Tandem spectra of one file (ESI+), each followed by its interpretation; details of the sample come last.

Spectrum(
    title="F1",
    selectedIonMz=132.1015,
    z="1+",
    ions={132.1012: (100, "C6H14NO2+ (precursor)"), 86.0973: (99, "C5H12N+"), 87.1003: 5, 90.0555: 2}
)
Ion C6H14NO2+, likely [M+H]+ of C6H13NO2; structure open. Class: Carboxylic acids and derivatives. RT = 18 s.
Ranked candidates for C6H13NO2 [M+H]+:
- 2-(propylamino)propanoic acid, CCCNC(C)C(=O)O (5%)
- Leucine, CC(C)CC(N)C(=O)O (5%)
- other (90%)

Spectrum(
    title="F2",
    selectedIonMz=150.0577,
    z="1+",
    ions={150.0576: (100, "C5H12NO2S+ (precursor)"), 133.0316: (54, "C5H9O2S+"), 104.0529: (48, "C4H10NS+"), 102.0552: (9, "C4H8NO2+"), 105.0555: 2, 106.0490: 2, 85.0288: 1, 134.0311: 1}
)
C5H11NO2S, seen as [M+H]+; assigned to Methionine, CSCCC(N)C(=O)O. Class: Carboxylic acids and derivatives. RT = 19 s.
Ranked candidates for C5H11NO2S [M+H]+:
- Methionine, CSCCC(N)C(=O)O (91%)
- other (9%)

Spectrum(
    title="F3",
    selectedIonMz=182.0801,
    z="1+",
    ions={136.0752: (100, "C8H10NO+"), 182.0800: (88, "C9H12NO3+ (precursor)"), 165.0539: (75, "C9H9O3+"), 123.0436: (24, "C7H7O2+"), 119.0482: (14, "C8H7O+"), 147.0430: (12, "C9H7O2+"), 137.0784: 6, 166.0561: 4}
)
[M+H]+, C9H11NO3, NC(Cc1ccc(O)cc1)C(=O)O, Tyrosine [level 2]. (Organic acids and derivatives > Carboxylic acids and derivatives). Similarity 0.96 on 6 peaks. RT = 21 s

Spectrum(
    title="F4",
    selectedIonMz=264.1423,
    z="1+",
    ions={132.1014: (100, "C6H14NO2+"), 246.1315: (44, "C11H20NO5+"), 86.0972: (29, "C5H12N+"), 200.1271: (19, "C10H18NO3+"), 264.1425: (15, "C11H22NO6+ (precursor)"), 228.1224: (13, "C11H18NO4+"), 133.1044: 5, 247.1354: 5, 218.1390: (4, "C10H20NO4+"), 182.1159: 4, 201.1295: 3, 131.0560: 3}
)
Ion C11H22NO6+, likely [M+H]+ of C11H21NO6; structure open. Class: Carboxylic acids and derivatives. RT = 22 s.
Ranked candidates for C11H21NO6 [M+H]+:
- CC(C)CC(NCC(=O)C(O)C(O)CO)C(=O)O (8%)
- CC(C)CC(NC1OC(CO)C(O)C1O)C(=O)O (in silico) (3%)
- CC(C)CC(NC(=O)CC(O)C(O)CO)C(=O)O (in silico) (3%)
- other (86%)

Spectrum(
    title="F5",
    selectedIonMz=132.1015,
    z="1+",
    ions={132.1013: (100, "C6H14NO2+ (precursor)"), 86.0967: (76, "C5H12N+"), 103.0548: 22, 86.0213: 6, 121.0139: 6, 97.9933: 6, 129.0070: 5, 92.9498: 5, 115.0389: 4, 129.0375: 4, 87.1024: 4, 85.0657: (3, "C5H9O+")}
)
Ion C6H14NO2+, likely [M+H]+ of C6H13NO2; structure open. Class: Carboxylic acids and derivatives. RT = 52 s.
Ranked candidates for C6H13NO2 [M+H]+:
- Leucine, CC(C)CC(N)C(=O)O (28%)
- other (72%)

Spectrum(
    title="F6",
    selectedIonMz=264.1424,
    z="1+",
    ions={246.1323: (100, "C11H20NO5+"), 200.1252: 52, 264.1411: (47, "C11H22NO6+ (precursor)"), 228.1208: (39, "C11H18NO4+"), 131.0580: 18, 218.1377: (16, "C10H20NO4+"), 166.0836: 13, 247.1401: 12, 182.1165: (10, "C10H16NO2+"), 120.0788: (9, "C8H10N+"), 140.0688: (9, "C7H10NO2+"), 201.1281: 7, 150.0638: 6, 190.0698: (5, "C7H12NO5+"), 86.0970: (4, "C5H12N+"), 219.1377: 4, 224.1020: 4, 182.0744: 4, 229.1260: 4, 97.0643: 4, 116.1092: 4, 147.0588: 4, 164.1082: 4, 154.0473: 3, 210.0929: 3, 207.0138: 3, 203.1423: 3, 222.0445: 3, 136.0730: 3, 176.1026: 3, 186.1127: 3, 190.0441: 3, 206.1088: 3, 202.1340: 3, 179.9942: 2, 144.0634: 2}
)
Ion C11H22NO6+, likely [M+H]+ of C11H21NO6; structure open. Class: Carboxylic acids and derivatives. RT = 57 s.
Ranked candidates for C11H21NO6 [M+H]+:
- CC(C)CC(NCC(=O)C(O)C(O)CO)C(=O)O (19%)
- CC(C)CC(NCC1(O)OCC(O)C1O)C(=O)O (in silico) (11%)
- CCC(C)C(NCC(=O)C(O)C(O)CO)C(=O)O (4%)
- other (66%)

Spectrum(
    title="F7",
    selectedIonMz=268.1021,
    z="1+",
    ions={152.0556: (100, "C5H6N5O+"), 137.0452: (100, "C5H5N4O+"), 136.0621: (29, "C5H6N5+"), 268.1049: (23, "C10H14N5O4+ (precursor)"), 138.0466: 11, 99.0426: 7, 153.0590: 5, 153.0411: (5, "C5H5N4O2+"), 167.0937: 4, 135.0315: 4, 117.0547: 3, 222.1119: 3, 166.0855: 3, 182.0756: 3, 144.0372: 2, 204.1387: 2, 119.0393: 2, 135.8942: 2, 252.9851: 2}
)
Ion C10H14N5O4+, likely [M+H]+ of C10H13N5O4; structure open. Class: Purine nucleosides. RT = 62 s.
Ranked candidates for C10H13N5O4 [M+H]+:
- 2'-Deoxyguanosine, N=c1nc(O)c2ncn(C3CC(O)C(CO)O3)c2[nH]1 (14%)
- other (86%)

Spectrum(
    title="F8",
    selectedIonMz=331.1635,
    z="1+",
    ions={166.0849: (100, "C9H12NO2+"), 120.0809: (70, "C8H10N+"), 121.0827: 13, 311.1355: 10, 167.0871: 8, 287.2311: 6, 230.0961: (5, "C17H12N+"), 84.9782: 4, 213.0886: 4, 223.0605: 4, 268.1345: 4, 115.9188: 4, 224.9997: 4, 133.0888: 3, 136.9270: 3, 129.0726: 3, 186.1230: 3, 111.9858: 3, 137.0411: 3, 197.1290: 3, 79.0552: 3, 149.0613: 3, 237.2163: 3, 263.0417: 3, 305.0679: 3, 314.1449: 3, 100.0722: 3, 137.0604: 3, 219.1163: 3, 316.1558: 3, 156.0771: 3, 257.1140: 3, 314.1736: 3, 314.2296: 3, 99.0446: 2, 161.0315: 2}
)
The ion is C18H23N2O4+. Class: Carboxylic acids and derivatives. RT = 63 s

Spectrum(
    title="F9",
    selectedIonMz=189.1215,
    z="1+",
    ions={189.1201: 100, 143.1169: (68, "C7H15N2O+"), 132.1007: (49, "C6H14NO2+"), 86.0968: (25, "C5H12N+"), 171.1116: (10, "C8H15N2O2+"), 118.0842: 5, 133.1023: 4, 120.0744: 3, 144.1219: 3, 159.0522: 2, 84.0794: 2, 125.0611: 2, 127.0404: 2, 152.0409: 2, 131.9334: 2, 155.0653: 2, 179.0203: 2, 91.9024: 2, 147.1142: 2, 173.0858: 2, 130.0797: 2, 142.1035: 2, 142.1162: 2, 141.9564: 1, 164.1064: 1}
)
C8H16N2O3, seen as [M+H]+. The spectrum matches Gly-Leu, CC(C)CC(N=C(O)CN)C(=O)O (MSI level 2). Isomers are not excluded. Compound class: Organic acids and derivatives > Carboxylic acids and derivatives. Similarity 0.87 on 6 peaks. RT = 84 s

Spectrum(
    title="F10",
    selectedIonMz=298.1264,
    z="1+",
    ions={280.1145: (100, "C14H18NO5+"), 234.1097: (36, "C13H16NO3+"), 262.1037: 32, 298.1259: (24, "C14H20NO6+ (precursor)"), 281.1225: 11, 120.0795: (10, "C8H10N+"), 131.0559: 9, 144.0832: 9, 263.1089: 8, 166.0805: 7, 216.1007: (7, "C13H14NO2+"), 244.0950: (7, "C14H14NO3+"), 235.1145: 6, 252.1209: (6, "C13H18NO4+"), 162.0925: 5, 282.1408: 5, 130.0648: (5, "C9H8N+"), 240.1229: (4, "C12H18NO4+"), 152.0534: (4, "C4H10NO5+"), 156.0804: 4, 217.1042: 4, 232.0914: 4, 170.0952: 4, 132.0817: 3, 81.0344: 3, 87.0516: 3, 198.0865: 3, 149.0570: 3, 203.9144: 3, 174.0914: 3, 121.0825: 3, 137.0164: 3, 242.7241: 3, 167.0736: 2, 208.1060: 2, 116.0687: 2}
)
Ion C14H20NO6+, likely [M+H]+ of C14H19NO6; structure open. Class: Carboxylic acids and derivatives. RT = 90 s.
Ranked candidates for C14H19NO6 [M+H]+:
- O=C(O)C(Cc1ccccc1)NCC1(O)OCC(O)C1O (24%)
- O=C(O)C(Cc1ccccc1)NCC(=O)C(O)C(O)CO (19%)
- other (57%)

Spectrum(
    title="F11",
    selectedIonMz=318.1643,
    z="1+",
    ions={186.0865: (100, "C7H12N3O3+"), 159.0768: (67, "C6H11N2O3+"), 300.1523: (57, "C13H22N3O5+"), 86.0974: (56, "C5H12N+"), 141.0648: (53, "C6H9N2O2+"), 132.1022: (52, "C6H14NO2+"), 116.0707: (50, "C5H10NO2+"), 187.0712: (43, "C7H11N2O4+"), 189.0868: (42, "C7H13N2O4+"), 316.1919: 27, 158.0902: 26, 299.1656: 25, 203.1002: (24, "C8H15N2O4+"), 188.0726: 22, 161.0918: (21, "C6H13N2O3+"), 302.1714: 21, 171.1127: (19, "C8H15N2O2+"), 143.1161: (18, "C7H15N2O+"), 201.1190: 17, 203.1385: (17, "C9H19N2O3+"), 143.0797: (16, "C6H11N2O2+"), 129.0649: (16, "C5H9N2O2+"), 233.1480: (15, "C10H21N2O4+"), 212.0894: (15, "C10H14NO4+"), 84.0458: 15, 129.1023: (15, "C6H13N2O+"), 303.1344: 14, 102.0561: 13, 142.0693: 13, 147.1150: (13, "C11H15+"), 173.1300: 13, 237.1196: 12, 301.1507: 12, 316.1283: 12, 189.1181: 12, 141.0370: 11}
)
Ion C13H24N3O6+, likely [M+H]+ of C13H23N3O6; structure open. RT = 106 s

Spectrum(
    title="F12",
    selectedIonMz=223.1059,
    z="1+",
    ions={120.0800: (100, "C8H10N+"), 166.0850: (91, "C9H12NO2+"), 223.1051: (57, "C11H15N2O3+ (precursor)"), 177.1018: (34, "C10H13N2O+"), 121.0845: 14, 86.0973: 7, 167.0885: 6, 129.1000: 6, 84.0801: 5, 149.0588: (4, "C9H9O2+"), 123.0429: 4, 199.1282: 4, 199.0983: 4, 112.0869: 3, 128.0699: 3, 130.0863: 3, 207.1158: 3, 175.1158: 3, 173.1246: 3, 119.0458: (3, "C3H7N2O3+"), 218.1074: 3, 204.0900: 3, 147.1131: 3, 136.0759: 3, 194.0718: 3, 206.0737: 3, 172.1130: 2, 184.0414: 2, 130.9713: 2, 205.0959: (2, "C11H13N2O2+"), 197.0995: 2, 215.1177: 2, 179.0681: 2}
)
Formula C11H14N2O3, ion [M+H]+. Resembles Glycyl-L-phenylalanine (NCC(=O)NC(Cc1ccccc1)C(=O)O) but not peak for peak; possibly an isomer. Belongs to Organic acids and derivatives > Carboxylic acids and derivatives. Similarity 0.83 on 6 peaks. RT = 106 s

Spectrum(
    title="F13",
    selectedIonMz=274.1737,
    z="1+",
    ions={86.0974: (100, "C5H12N+"), 129.1026: (93, "C6H13N2O+"), 143.0801: (75, "C6H11N2O2+"), 132.1009: (72, "C6H14NO2+"), 274.1723: (72, "C12H24N3O4+ (precursor)"), 115.0853: (47, "C5H11N2O+"), 157.0968: (43, "C7H13N2O2+"), 203.1373: (42, "C9H19N2O3+"), 147.1112: (31, "C6H15N2O2+"), 133.0298: 31, 120.0785: 23, 143.1177: (21, "C7H15N2O+"), 157.1294: 17, 185.1635: (14, "C10H21N2O+"), 136.0738: (13, "C8H10NO+"), 201.1205: 13, 256.1569: 13, 84.0438: (12, "C4H6NO+"), 130.0818: 12, 175.1113: 12, 165.0571: 11, 159.0941: 11, 229.1155: (11, "C10H17N2O4+"), 234.1446: (10, "C9H20N3O4+"), 84.0820: 10, 173.1282: (10, "C8H17N2O2+"), 272.1840: 10, 87.0280: 10, 261.1494: 10, 142.0950: 9, 158.0940: 9, 250.1357: 9, 158.0832: 9, 230.0861: 9, 99.0438: (9, "C5H7O2+"), 258.0725: 9}
)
Ion C12H24N3O4+, likely [M+H]+ of C12H23N3O4; structure open. RT = 109 s

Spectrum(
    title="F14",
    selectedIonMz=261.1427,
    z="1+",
    ions={132.1006: (100, "C6H14NO2+"), 261.1440: (94, "C11H21N2O5+ (precursor)"), 86.0969: (49, "C5H12N+"), 189.1223: 27, 120.0812: 16, 84.0451: (15, "C4H6NO+"), 198.1115: (14, "C10H16NO3+"), 244.1143: 13, 130.0482: (8, "C5H8NO3+"), 143.1169: 8, 129.0646: 8, 130.0881: 6, 183.1098: 6, 130.0718: 6, 169.0811: (6, "C4H13N2O5+"), 129.0999: 5, 136.0751: 5, 150.0571: 5, 215.1342: 5, 242.1486: 4, 190.1241: 4, 197.1239: 4, 147.1122: 4, 171.1033: 3, 131.0992: 3, 162.0735: 3, 192.0675: 3, 177.0995: 3, 116.0685: 3, 137.0717: 3, 158.0942: 3, 248.1297: 3, 118.8646: 3, 252.1236: 2, 202.1464: 2}
)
Formula C11H20N2O5, ion [M+H]+. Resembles gamma-Glutamylleucine (CC(C)CC(NC(=O)CCC(N)C(=O)O)C(=O)O) but not peak for peak; possibly an isomer. Compound class: Carboxylic acids and derivatives. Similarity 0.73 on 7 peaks. RT = 111 s

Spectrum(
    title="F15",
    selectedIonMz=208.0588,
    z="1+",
    ions={162.0535: (100, "C9H8NO2+"), 208.0583: (34, "C10H10NO4+ (precursor)"), 190.0479: (26, "C10H8NO3+"), 163.0576: 8, 144.0433: (5, "C9H6NO+"), 134.0592: 3}
)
Ion C10H10NO4+, likely [M+H]+ of C10H9NO4; structure open. RT = 122 s.
Ranked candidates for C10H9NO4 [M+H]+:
- 2-(6-hydroxy-2-oxo-1,3-dihydroindol-3-yl)acetic acid, O=C(O)CC1C(=O)Nc2cc(O)ccc21 (8%)
- 2-(7-hydroxy-2-oxo-1,3-dihydroindol-3-yl)acetic acid, O=C(O)CC1C(=O)Nc2c(O)cccc21 (7%)
- 2-(5-hydroxy-2-oxo-1,3-dihydroindol-3-yl)acetic acid, O=C(O)CC1C(=O)Nc2ccc(O)cc21 (in silico) (5%)
- other (80%)

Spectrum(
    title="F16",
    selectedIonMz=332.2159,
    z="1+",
    ions={173.1267: (100, "C8H17N2O2+"), 201.1213: (59, "C9H17N2O3+"), 86.0968: (28, "C5H12N+"), 297.1118: 21, 332.2151: (14, "C15H30N3O5+ (precursor)"), 199.1418: (11, "C10H19N2O2+"), 174.1308: 11, 116.0692: (10, "C5H10NO2+"), 171.1478: (9, "C9H19N2O+"), 132.1004: (8, "C6H14NO2+"), 149.0582: (7, "C9H9O2+"), 245.1833: (6, "C12H25N2O3+"), 330.2309: 6, 123.0448: (5, "C7H7O2+"), 120.0808: (5, "C8H10N+"), 202.1251: 4, 205.0855: 4, 129.1017: (4, "C6H13N2O+"), 136.0748: 4, 279.1008: 4, 200.1449: 4, 315.1186: 3, 231.1676: 3, 159.0909: 3, 172.1537: 2, 324.1478: 2, 179.0714: 2, 87.0552: 2, 105.0676: 2, 298.1179: 2, 244.1609: 2, 251.1888: 2, 263.1425: 2}
)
Ion C15H30N3O5+, likely [M+H]+ of C15H29N3O5; structure open. Class: Carboxylic acids and derivatives. RT = 149 s.
Ranked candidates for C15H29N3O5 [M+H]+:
- Ser-Leu-Leu, CC(C)CC(NC(=O)C(CC(C)C)NC(=O)C(N)CO)C(=O)O (23%)
- Ser-Leu-Ile, CCC(C)C(NC(=O)C(CC(C)C)NC(=O)C(N)CO)C(=O)O (9%)
- Ser-Ile-Leu, CCC(C)C(NC(=O)C(N)CO)C(=O)NC(CC(C)C)C(=O)O (7%)
- Ser-Ile-Ile, CCC(C)C(NC(=O)C(NC(=O)C(N)CO)C(C)CC)C(=O)O (5%)
- other (56%)

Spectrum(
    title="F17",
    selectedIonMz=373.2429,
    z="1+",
    ions={86.0972: (100, "C5H12N+"), 243.1323: (62, "C11H19N2O4+"), 132.1000: 46, 242.1463: 38, 373.2424: (38, "C17H33N4O5+ (precursor)"), 120.0809: (36, "C8H10N+"), 116.0695: (36, "C5H10NO2+"), 215.1348: 34, 244.1322: (30, "C15H18NO2+"), 261.1538: (28, "C10H21N4O4+"), 197.1271: (24, "C10H17N2O2+"), 356.2104: 23, 233.1627: (16, "C14H21N2O+"), 129.0988: 16, 355.2278: 15, 371.1741: 15, 216.1404: 13, 171.1132: (12, "C8H15N2O2+"), 185.1264: (10, "C9H17N2O2+"), 201.1221: (10, "C9H17N2O3+"), 245.1812: 9, 225.1250: 9, 136.0736: 9, 315.1703: 9, 183.1125: (8, "C9H15N2O2+"), 324.1863: 8, 122.0675: 7, 259.1044: (7, "C9H15N4O5+"), 102.0565: 7, 371.6848: 7, 229.1534: (7, "C11H21N2O3+"), 184.0786: 7, 198.1294: 7, 358.1220: 6, 218.1040: 6, 143.1157: 6}
)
Ion C17H33N4O5+, likely [M+H]+ of C17H32N4O5; structure open. RT = 155 s

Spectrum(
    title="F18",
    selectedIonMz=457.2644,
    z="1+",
    ions={215.1371: (100, "C10H19N2O3+"), 342.1986: (60, "C16H28N3O5+"), 243.1318: (58, "C11H19N2O4+"), 457.2628: (41, "C21H37N4O7+ (precursor)"), 116.0707: (33, "C5H10NO2+"), 213.1240: (18, "C10H17N2O3+"), 216.1391: 18, 120.0813: (14, "C8H10N+"), 343.1987: 13, 86.0960: (12, "C5H12N+"), 197.1278: (11, "C10H17N2O2+"), 136.0755: (8, "C8H10NO+"), 228.1279: 7, 138.0658: (7, "C6H8N3O+"), 455.7489: 7, 360.1766: 7, 129.1021: (6, "C6H13N2O+"), 181.0919: (6, "C4H13N4O4+"), 455.2648: 6, 342.1510: (6, "C16H24NO7+"), 187.1417: (6, "C9H19N2O2+"), 225.1200: 6, 229.1538: (6, "C11H21N2O3+"), 454.2612: 6, 137.0548: (6, "C3H9N2O4+"), 340.1859: (6, "C16H26N3O5+"), 455.2989: 6, 252.1168: (5, "C8H18N3O6+"), 455.2172: 5, 156.0745: 5, 326.1766: (5, "C20H24NO3+"), 157.1308: 5, 187.1066: (5, "C8H15N2O3+"), 217.1226: (5, "C14H17O2+"), 219.0712: (5, "C6H11N4O5+"), 296.1921: 5}
)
Ion C21H37N4O7+, likely [M+H]+ of C21H36N4O7; structure open. Class: Carboxylic acids and derivatives. RT = 161 s.
Ranked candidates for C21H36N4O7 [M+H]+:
- CC(C)CC(NC(=O)C(N)CCC(=O)O)C(=O)NC(C(=O)N1CCCC1C(=O)O)C(C)C (in silico) (7%)
- CCC(C)C(NC(=O)C(N)CCC(=O)O)C(=O)NC(C(=O)N1CCCC1C(=O)O)C(C)C (in silico) (6%)
- other (87%)

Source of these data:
Sample origin: Mus musculus
Instrument: maXis
Study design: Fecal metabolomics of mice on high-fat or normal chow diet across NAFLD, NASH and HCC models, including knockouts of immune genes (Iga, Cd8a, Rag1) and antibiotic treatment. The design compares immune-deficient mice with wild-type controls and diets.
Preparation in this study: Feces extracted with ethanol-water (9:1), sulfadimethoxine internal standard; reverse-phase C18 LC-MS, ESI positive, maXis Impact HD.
Extract: ethanol-water (9:1)
Treatment: high-fat diet
Material: feces
Health: FVB, NASH driven HCC
Time: 5 months
Method: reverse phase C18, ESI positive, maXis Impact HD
Antibiotics: none
Strain: C57Bl/6
Project: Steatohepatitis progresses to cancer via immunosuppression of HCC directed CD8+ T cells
